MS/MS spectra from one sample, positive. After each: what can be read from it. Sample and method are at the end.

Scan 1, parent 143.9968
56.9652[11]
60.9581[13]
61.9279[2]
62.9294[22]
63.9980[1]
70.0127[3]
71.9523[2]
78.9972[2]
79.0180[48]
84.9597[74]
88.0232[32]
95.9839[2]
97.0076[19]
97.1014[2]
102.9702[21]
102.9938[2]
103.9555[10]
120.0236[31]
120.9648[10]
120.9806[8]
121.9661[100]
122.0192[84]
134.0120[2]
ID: Not annotated. tR 5.0 min.

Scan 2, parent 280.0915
82.9450[2]
86.0965[18] [C5H12N+ (C3H8NaO6P lost)]
96.9217[4]
104.1069[82] [C5H14NO+ choline]
105.1102[2]
176.9918[1]
221.0185[100] [C5H11NaO6P+ (*CCOP(=O)([O-])OCC(O)CO)]
222.0215[3]
280.0916[35] [C8H20NNaO6P+ (precursor)]
ID: [M+Na]+ of C8H20NO6P: Glycero-3-phosphocholine, C[N+](C)(C)CCOP(=O)([O-])OCC(O)CO. Class: Glycerophospholipids. tR 0.3 min.
Possible structures for C8H20NO6P [M+Na]+ (probability): Glycero-3-phosphocholine, C[N+](C)(C)CCOP(=O)([O-])OCC(O)CO, p=98%; none of these, p=2%

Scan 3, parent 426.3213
81.0703[1] [C6H9+]
93.0699[1] [C7H9+]
101.0595[1] [C5H9O2+ (*C(C)CCC(=O)O)]
107.0858[2] [C8H11+]
109.1013[1] [C8H13+]
119.0855[2] [C9H11+]
135.1170[2]
145.1010[2] [C11H13+]
147.1163[2] [C11H15+]
159.1170[5] [C12H15+]
161.1335[2]
185.1338[1]
193.1225[2]
199.1482[5] [C15H19+]
209.1322[4] [C16H17+]
213.1640[4] [C16H21+]
227.1441[2]
227.1797[2] [C17H23+ (C7H21NO5 lost)]
241.1949[1]
245.1535[6]
247.1676[2]
255.2094[2]
319.2424[6]
337.2531[7] [C24H33O+ (H11NO4 lost)]
355.2632[100] [C24H35O2+ (H9NO3 lost)]
356.2666[10]
373.2732[27] [C24H37O3+ (2 H2O + NH3 lost)]
374.2739[2]
ID: [M+NH4]+ of cholic acid (C24H40O5); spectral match. CC(CCC(=O)O)C1CCC2C3C(O)CC4CC(O)CCC4(C)C3CC(O)C12C. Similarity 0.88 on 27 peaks. tR 5.0 min.

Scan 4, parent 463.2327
73.0287[5] [C3H5O2+]
85.0285[18] [C4H5O2+]
95.0127[9] [C5H3O2+]
97.0284[2]
99.0076[2]
103.0390[4]
109.1011[2]
113.0234[9] [C5H5O3+]
131.0340[9] [C5H7O4+]
141.0182[64] [C6H5O4+]
149.0598[10] [C9H9O2+]
159.0287[5] [C6H7O5+]
163.0752[8] [C10H11O2+]
165.0912[13] [C10H13O2+]
175.0752[4] [C11H11O2+]
189.0907[3]
191.1066[100] [C12H15O2+]
192.1103[6]
203.1067[3]
205.1224[76] [C13H17O2+]
206.1257[4]
217.1226[23] [C14H17O2+]
231.1387[3]
245.1535[14] [C16H21O2+]
269.1895[2]
285.1845[4]
287.2003[43] [C19H27O2+ (C6H8O6 lost)]
288.2040[5]
ID: Ion formula C25H35O8+; adduct and structure open. tR 5.2 min.

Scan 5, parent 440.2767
77.9573[4]
86.0967[19] [C5H12N+]
89.0704[3]
104.1070[92] [C5H14NO+]
184.0733[100] [C5H15NO4P+]
422.2691[8]
440.2771[4] [C20H43NO7P+ (precursor)]
ID: LPC 12:0, C20H42NO7P, [M+H]+; lysophosphatidylcholine by its class-specific fragments. tR 5.0 min.

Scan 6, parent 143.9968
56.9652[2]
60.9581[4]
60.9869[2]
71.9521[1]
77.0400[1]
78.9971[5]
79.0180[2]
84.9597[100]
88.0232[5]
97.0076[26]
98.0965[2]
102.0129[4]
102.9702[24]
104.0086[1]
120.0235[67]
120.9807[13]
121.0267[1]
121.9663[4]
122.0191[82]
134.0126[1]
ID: No annotation. tR 2.5 min.

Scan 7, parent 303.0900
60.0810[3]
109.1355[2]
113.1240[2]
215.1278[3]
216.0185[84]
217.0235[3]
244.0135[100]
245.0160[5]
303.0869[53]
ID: Not annotated. tR 2.7 min.

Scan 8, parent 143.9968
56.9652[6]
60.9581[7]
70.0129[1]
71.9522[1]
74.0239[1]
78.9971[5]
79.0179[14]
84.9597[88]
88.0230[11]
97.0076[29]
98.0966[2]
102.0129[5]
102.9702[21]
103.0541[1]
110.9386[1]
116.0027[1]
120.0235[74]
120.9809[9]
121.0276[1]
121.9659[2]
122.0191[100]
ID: Not annotated. tR 3.5 min.

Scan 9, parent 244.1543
56.0646[2]
60.0812[3]
83.0493[11] [C5H7O+ (C7H15NO3 lost)]
85.0285[100] [C4H5O2+ (C8H17NO2 lost)]
85.9836[3]
137.9138[2]
180.8853[3]
185.0807[21] [C9H13O4+ (C3H9N lost)]
244.1543[27] [C12H22NO4+ (precursor)]
ID: Fragments are those of a acylcarnitine. Mass fits CAR 5:1, C12H21NO4, as [M+H]+. tR 1.3 min.

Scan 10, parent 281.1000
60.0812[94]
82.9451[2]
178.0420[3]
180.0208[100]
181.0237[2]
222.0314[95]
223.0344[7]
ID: Not annotated. tR 2.7 min.

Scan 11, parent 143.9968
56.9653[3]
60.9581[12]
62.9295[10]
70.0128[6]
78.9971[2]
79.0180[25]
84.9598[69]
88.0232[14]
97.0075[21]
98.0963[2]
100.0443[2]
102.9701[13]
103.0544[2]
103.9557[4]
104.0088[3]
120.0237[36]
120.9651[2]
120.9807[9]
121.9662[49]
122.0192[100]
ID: No confident match or formula. tR 4.5 min.

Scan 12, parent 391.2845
81.0702[5] [C6H9+]
95.0855[6] [C7H11+]
101.0599[4] [C5H9O2+]
105.0701[5] [C8H9+]
107.0857[7] [C8H11+]
109.1013[6] [C8H13+]
119.0857[6] [C9H11+]
121.1007[5] [C9H13+]
135.1169[4] [C10H15+]
145.1009[7] [C11H13+]
147.1163[7] [C11H15+]
156.1464[3]
159.1169[16] [C12H15+]
161.1326[6] [C12H17+]
173.1324[4]
185.1320[4] [C14H17+]
199.1489[6] [C15H19+ (C9H20O4 lost)]
213.1636[21] [C16H21+ (C8H18O4 lost)]
227.1796[6] [C17H23+ (C7H16O4 lost)]
241.1959[6] [C18H25+ (C6H14O4 lost)]
245.1533[14] [C16H21O2+ (C8H18O2 lost)]
299.2006[4]
309.2566[13] [C23H33+ (CH6O4 lost)]
319.2419[3]
337.2517[21] [C24H33O+ (3 H2O lost)]
355.2631[100] [C24H35O2+ (2 H2O lost)]
356.2672[18]
373.2725[4] [C24H37O3+ (H2O lost)]
ID: Ion formula C24H39O4+; adduct and structure open. Class: Steroids and steroid derivatives. tR 4.9 min.

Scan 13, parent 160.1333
55.0548[2]
56.0499[3]
60.0448[2]
72.0809[4] [C4H10N+ (C4H8O2 lost)]
72.9373[4]
74.0602[7] [C3H8NO+ (C5H10O lost)]
86.0600[10] [C4H8NO+ (C4H10O lost)]
88.0393[8] [C3H6NO2+ (C5H12 lost)]
90.9478[2]
97.1010[3]
102.0549[4]
113.9636[9]
114.0550[10]
114.1276[100] [C7H16N+ (CH2O2 lost)]
119.9569[2]
131.9743[4]
132.0655[29]
138.0343[4]
160.1321[3] [C8H18NO2+ (precursor)]
ID: Ion formula C8H18NO2+; adduct and structure open. tR 2.0 min.

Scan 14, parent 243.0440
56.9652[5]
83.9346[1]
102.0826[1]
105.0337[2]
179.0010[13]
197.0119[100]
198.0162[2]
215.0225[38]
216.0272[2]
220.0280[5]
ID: No annotation. tR 3.0 min.

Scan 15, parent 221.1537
53.9045[5]
81.0701[9] [C6H9+ (C8H12O2 lost)]
90.9764[23]
91.0543[8] [C7H7+ (C7H14O2 lost)]
93.0701[7] [C7H9+ (C7H12O2 lost)]
105.0697[28] [C8H9+ (C6H12O2 lost)]
107.0855[6] [C8H11+ (C6H10O2 lost)]
116.0013[8]
119.0857[30] [C9H11+ (C5H10O2 lost)]
133.0642[7] [C9H9O+ (C5H12O lost)]
133.1006[8] [C10H13+ (C4H8O2 lost)]
134.0123[10]
156.9691[12]
161.1323[100] [C12H17+ (C2H4O2 lost)]
165.0911[9] [C10H13O2+ (C4H8 lost)]
174.9835[7]
175.1479[11] [C13H19+ (CH2O2 lost)]
185.1310[7]
203.1437[9] [C14H19O+ (H2O lost)]
204.2062[6]
209.7611[5]
221.1533[33] [C14H21O2+ (precursor)]
ID: Ion formula C14H21O2+; adduct and structure open. tR 3.6 min.

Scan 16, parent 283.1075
55.0183[4] [C3H3O+]
56.9183[4]
63.9827[4]
68.0404[4]
70.9266[4]
104.9797[5]
133.0871[5]
226.0742[34] [C13H10N2O2+•]
229.0969[12] [C13H13N2O2+ (C3H2O lost)]
240.0891[10] [C14H12N2O2+•]
241.0970[100] [C14H13N2O2+ (C2H2O lost)]
255.1131[12] [C15H15N2O2+ (CO lost)]
283.1077[9] [C16H15N2O3+ (precursor)]
ID: Ion formula probably C16H15N2O3+. Another ion of the same compound would help confirm this. tR 3.6 min.

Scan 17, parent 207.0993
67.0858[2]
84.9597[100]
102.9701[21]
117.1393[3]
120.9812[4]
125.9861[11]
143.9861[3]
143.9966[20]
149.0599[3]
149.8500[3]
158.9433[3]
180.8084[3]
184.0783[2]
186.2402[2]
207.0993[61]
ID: No confident match or formula. tR 2.6 min.

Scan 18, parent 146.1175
56.9652[12]
58.0655[2]
60.0812[46] [C3H10N+ (C4H6O2 lost)]
72.0810[7] [C4H10N+ (C3H6O2 lost)]
82.0651[2]
84.0444[33] [C4H6NO+ (C3H10O lost)]
84.0808[28] [C5H10N+ (C2H6O2 lost)]
84.9597[4]
85.0284[1]
86.0600[2]
87.0440[100] [C4H7O2+ (C3H9N lost)]
88.0472[2]
91.0541[13]
100.0239[1]
100.0756[17] [C5H10NO+ (C2H6O lost)]
100.9908[4]
101.0708[2]
102.0546[3]
103.0541[4]
118.0347[2]
119.0013[4]
119.0490[71]
128.0191[3]
128.9859[3]
130.0498[24]
130.0861[9] [C6H12NO2+ (CH4 lost)]
137.0405[2]
146.1174[96] [C7H16NO2+ (precursor)]
ID: Ion formula C7H16NO2+; adduct and structure open. tR 0.3 min.

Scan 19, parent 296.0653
60.0812[1]
86.0965[16] [C5H12N+]
104.1069[100] [C5H14NO+ choline]
105.1102[3]
112.8958[1]
236.9924[25] [C5H11KO6P+ (*CCOP(=O)([O-])OCC(O)CO)]
296.0655[22] [C8H20KNO6P+ (precursor)]
ID: [M+K]+ of C8H20NO6P: Glycero-3-phosphocholine, C[N+](C)(C)CCOP(=O)([O-])OCC(O)CO. tR 0.3 min.
Possible structures for C8H20NO6P [M+K]+ (probability): Glycero-3-phosphocholine, C[N+](C)(C)CCOP(=O)([O-])OCC(O)CO, p=95%; none of these, p=5%

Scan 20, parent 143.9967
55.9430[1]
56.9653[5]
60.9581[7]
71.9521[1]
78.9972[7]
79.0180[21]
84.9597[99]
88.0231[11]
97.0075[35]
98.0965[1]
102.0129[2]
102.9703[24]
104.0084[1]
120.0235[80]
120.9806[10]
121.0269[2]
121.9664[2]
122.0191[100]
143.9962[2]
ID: Not annotated. tR 3.0 min.

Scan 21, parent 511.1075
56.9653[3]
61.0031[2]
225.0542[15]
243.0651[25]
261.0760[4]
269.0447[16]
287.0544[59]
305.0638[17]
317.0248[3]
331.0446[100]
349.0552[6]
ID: No confident match or formula. tR 0.4 min.

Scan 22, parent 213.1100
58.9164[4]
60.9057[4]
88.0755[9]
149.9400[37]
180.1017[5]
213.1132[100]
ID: No confident match or formula. tR 2.3 min.

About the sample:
Organism or sample type: Homo sapiens
Acquired on: Q Exactive
Sample: time: Visit1; material: blood plasma; sampling clock time: 5:20; method: C18 positive mode Q Exactive; extract: methanol-water (4:1); clinical group: sleep deprivation
Study: ONR Primary - Human-Plasma
